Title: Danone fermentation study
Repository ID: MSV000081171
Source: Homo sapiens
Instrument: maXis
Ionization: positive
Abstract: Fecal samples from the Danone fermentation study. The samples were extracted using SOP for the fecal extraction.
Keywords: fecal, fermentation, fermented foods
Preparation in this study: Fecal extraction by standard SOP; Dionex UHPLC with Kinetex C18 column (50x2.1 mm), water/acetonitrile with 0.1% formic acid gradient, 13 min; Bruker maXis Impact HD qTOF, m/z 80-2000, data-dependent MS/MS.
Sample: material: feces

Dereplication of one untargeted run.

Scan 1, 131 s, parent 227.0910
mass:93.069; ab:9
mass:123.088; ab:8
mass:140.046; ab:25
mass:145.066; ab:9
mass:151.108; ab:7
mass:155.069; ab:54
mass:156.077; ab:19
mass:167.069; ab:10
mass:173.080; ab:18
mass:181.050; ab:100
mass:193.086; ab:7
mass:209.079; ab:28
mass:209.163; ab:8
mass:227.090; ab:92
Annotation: Likely formula C11H14O5 ([M+H]+, ion C11H15O5+). Likely class: Organooxygen compounds.
Peaks:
  140.046 = C7H8O3+•
  155.069 = C8H11O3+ (C3H4O2 lost)
  167.069 = C9H11O3+ (C2H4O2 lost)
  173.080 = C8H13O4+ (C3H2O lost)
  181.050 = C9H9O4+ (C2H6O lost)
  227.090 = C11H15O5+ (precursor)
Possible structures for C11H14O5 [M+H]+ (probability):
  COc1cc(C(=O)CCO)cc(OC)c1O (0.33)
  3-hydroxy-1-(2-hydroxy-4,5-dimethoxyphenyl)propan-1-one, COc1cc(O)c(C(=O)CCO)cc1OC (0.15)
  3-hydroxy-1-(3-hydroxy-4,5-dimethoxyphenyl)propan-1-one, COc1cc(C(=O)CCO)cc(O)c1OC (0.06)
  3-hydroxy-1-(2-hydroxy-4,6-dimethoxyphenyl)propan-1-one, COc1cc(O)c(C(=O)CCO)c(OC)c1 (0.03)
  something else (0.43)

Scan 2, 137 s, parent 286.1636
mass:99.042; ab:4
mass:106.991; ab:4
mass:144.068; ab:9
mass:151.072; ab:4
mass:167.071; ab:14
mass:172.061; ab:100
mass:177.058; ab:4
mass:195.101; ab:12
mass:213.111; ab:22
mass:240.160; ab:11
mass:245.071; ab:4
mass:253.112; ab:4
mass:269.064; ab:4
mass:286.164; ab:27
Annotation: Composition C14H24NO5+; not identified further. Likely class: Carboxylic acids and derivatives.
Peaks:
  167.071 = C9H11O3+ (C5H13NO2 lost)
  172.061 = C7H10NO4+ (C7H14O lost)
  195.101 = C11H15O3+ (C3H9NO2 lost)
  213.111 = C11H17O4+ (C3H7NO lost)
  240.160 = C13H22NO3+ (CH2O2 lost)
  286.164 = C14H24NO5+ (precursor)

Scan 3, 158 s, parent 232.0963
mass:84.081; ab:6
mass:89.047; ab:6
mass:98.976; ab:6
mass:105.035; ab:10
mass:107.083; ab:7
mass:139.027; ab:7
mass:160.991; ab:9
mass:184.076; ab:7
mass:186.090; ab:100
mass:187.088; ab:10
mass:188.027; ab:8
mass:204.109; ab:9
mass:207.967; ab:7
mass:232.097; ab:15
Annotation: Composition C13H14NO3+; not identified further.
Peaks:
  84.081 = C5H10N+ (C8H4O3 lost)
  184.076 = C12H10NO+ (CH4O2 lost)
  186.090 = C12H12NO+ (CH2O2 lost)
  232.097 = C13H14NO3+ (precursor)
